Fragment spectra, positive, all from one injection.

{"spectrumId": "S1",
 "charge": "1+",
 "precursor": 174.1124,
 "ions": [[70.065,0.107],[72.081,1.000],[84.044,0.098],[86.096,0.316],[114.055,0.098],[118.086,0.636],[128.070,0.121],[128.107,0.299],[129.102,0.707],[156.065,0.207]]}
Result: Ion C8H16NO3+, likely [M+H]+ of C8H15NO3; structure open. Class: Carboxylic acids and derivatives. Estimated probability 0.98. Elutes at 0.4 min.
Assigned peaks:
128.107: C7H14NO+ loss of CH2O2
128.070: C6H10NO2+ loss of C2H6O
118.086: C5H12NO2+ loss of C3H4O
114.055: C5H8NO2+ loss of C3H8O
86.096: C5H12N+ loss of C3H4O3
84.044: C4H6NO+ loss of C4H10O2
72.081: C4H10N+
70.065: C4H8N+

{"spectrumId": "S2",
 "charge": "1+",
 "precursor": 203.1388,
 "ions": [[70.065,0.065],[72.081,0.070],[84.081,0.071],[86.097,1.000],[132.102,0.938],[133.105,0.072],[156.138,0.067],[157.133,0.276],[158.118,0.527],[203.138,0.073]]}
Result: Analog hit: Gly-Ile | CCC(C)C(NC(=O)CN)C(=O)O | [M+H]+ | delta +14.0157 | +CH2. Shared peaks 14, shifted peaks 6. Formula C9H18N2O3, [M+H]+. The link is tentative. Elutes at 0.6 min.
Assigned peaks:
203.138: C9H19N2O3+ precursor
158.118: C8H16NO2+ loss of CH3NO
157.133: C8H17N2O+ loss of CH2O2
132.102: C6H14NO2+ loss of C3H5NO
86.097: C5H12N+
84.081: C5H10N+
72.081: C4H10N+
70.065: C4H8N+

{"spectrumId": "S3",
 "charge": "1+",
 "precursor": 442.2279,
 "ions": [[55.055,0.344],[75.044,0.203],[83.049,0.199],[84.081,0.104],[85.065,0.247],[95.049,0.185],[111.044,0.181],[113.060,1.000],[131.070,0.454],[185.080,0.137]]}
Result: Ion C18H36NO11+, likely [M+NH4]+ of C18H32O11; structure open. Estimated probability 0.99. Elutes at 0.7 min.
Assigned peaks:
185.080: C9H13O4+
131.070: C6H11O3+
113.060: C6H9O2+
111.044: C6H7O2+
95.049: C6H7O+
85.065: C5H9O+
83.049: C5H7O+
75.044: C3H7O2+
55.055: C4H7+

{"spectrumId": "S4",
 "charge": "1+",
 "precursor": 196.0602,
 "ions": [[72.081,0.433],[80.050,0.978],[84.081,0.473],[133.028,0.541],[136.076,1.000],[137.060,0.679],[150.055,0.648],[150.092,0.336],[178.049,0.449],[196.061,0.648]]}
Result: Ion C9H10NO4+, likely [M+H]+ of C9H9NO4; structure open. Estimated probability 0.76. Elutes at 0.7 min.
Ranked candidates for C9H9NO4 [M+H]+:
Dopaquinone, NC(CC1=CC(=O)C(=O)C=C1)C(=O)O (0.11)
other (0.89)
Assigned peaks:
196.061: C9H10NO4+ precursor
178.049: C9H8NO3+ loss of H2O
150.055: C8H8NO2+ loss of CH2O2
137.060: C8H9O2+ loss of CHNO2
133.028: C8H5O2+ loss of CH5NO2
80.050: C5H6N+

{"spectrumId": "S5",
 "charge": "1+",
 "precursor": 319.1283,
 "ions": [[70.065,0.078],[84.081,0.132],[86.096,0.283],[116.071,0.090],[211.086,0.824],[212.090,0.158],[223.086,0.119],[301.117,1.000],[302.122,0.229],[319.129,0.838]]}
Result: Ion C16H19N2O5+, likely [M+H]+ of C16H18N2O5; structure open. Estimated probability 0.79. Elutes at 0.8 min.
Ranked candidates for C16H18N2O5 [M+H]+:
1-(9H-pyrido[3,4-b]indol-1-yl)pentane-1,2,3,4,5-pentol, OCC(O)C(O)C(O)C(O)c1nccc2c1[nH]c1ccccc12 (in silico) (0.11)
OCc1cc2c([nH]c3ccccc32)c(C(O)C(O)C(O)CO)n1 (0.06)
1-(1H-perimidin-2-yl)pentane-1,2,3,4,5-pentol, OCC(O)C(O)C(O)C(O)C1=Nc2cccc3cccc(c23)N1 (0.04)
other (0.79)
Assigned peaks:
319.129: C16H19N2O5+ precursor
301.117: C16H17N2O4+ loss of H2O
223.086: C14H11N2O+ loss of C2H8O4
211.086: C13H11N2O+
116.071: C5H10NO2+
86.096: C5H12N+
84.081: C5H10N+
70.065: C4H8N+

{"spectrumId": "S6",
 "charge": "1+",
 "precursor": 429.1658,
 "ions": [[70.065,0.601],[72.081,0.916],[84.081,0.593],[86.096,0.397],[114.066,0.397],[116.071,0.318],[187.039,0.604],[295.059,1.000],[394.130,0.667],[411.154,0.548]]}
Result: Level 4: C22H24N2O7 | [M+H]+. Elutes at 0.9 min.
Assigned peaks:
411.154: C22H23N2O6+ loss of H2O
394.130: C22H20NO6+ loss of H2O + NH3
295.059: C17H11O5+
187.039: C11H7O3+
116.071: C5H10NO2+
86.096: C5H12N+
84.081: C5H10N+
72.081: C4H10N+
70.065: C4H8N+

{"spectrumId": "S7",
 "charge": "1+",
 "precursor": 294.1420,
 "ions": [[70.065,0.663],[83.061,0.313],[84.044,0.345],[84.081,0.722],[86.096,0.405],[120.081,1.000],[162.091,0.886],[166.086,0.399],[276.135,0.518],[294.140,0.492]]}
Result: Ion C12H21N3NaO4+, likely [M+Na]+ of C12H21N3O4; structure open. Another ion of the same compound would help confirm this. Estimated probability 0.91. Elutes at 1.0 min.
Assigned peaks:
294.140: C12H21N3NaO4+ precursor
166.086: C9H12NO2+
162.091: C10H12NO+
120.081: C8H10N+
86.096: C5H12N+
84.081: C5H10N+
84.044: C4H6NO+
83.061: C4H7N2+
70.065: C4H8N+

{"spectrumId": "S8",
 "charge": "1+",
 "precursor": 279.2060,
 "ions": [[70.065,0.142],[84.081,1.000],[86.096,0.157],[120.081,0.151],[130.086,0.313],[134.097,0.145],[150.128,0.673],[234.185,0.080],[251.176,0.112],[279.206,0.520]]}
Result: Composition C16H27N2O2+; not identified further. Estimated probability 0.99. Elutes at 1.0 min.
Assigned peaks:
279.206: C16H27N2O2+ precursor
251.176: C14H23N2O2+ loss of C2H4
234.185: C15H24NO+ loss of CH3NO
150.128: C10H16N+
134.097: C9H12N+
130.086: C6H12NO2+
120.081: C8H10N+
86.096: C5H12N+
84.081: C5H10N+
70.065: C4H8N+

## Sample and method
Organism: Mus musculus
Acquired on: Q Exactive
Study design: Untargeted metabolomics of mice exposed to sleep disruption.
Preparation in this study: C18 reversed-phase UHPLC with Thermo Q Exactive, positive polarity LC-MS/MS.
Treatment: sleep disruption (group not specified)
Strain: C57BL/6N
Method: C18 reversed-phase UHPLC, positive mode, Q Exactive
Project: ONR MouseStudy
Accession: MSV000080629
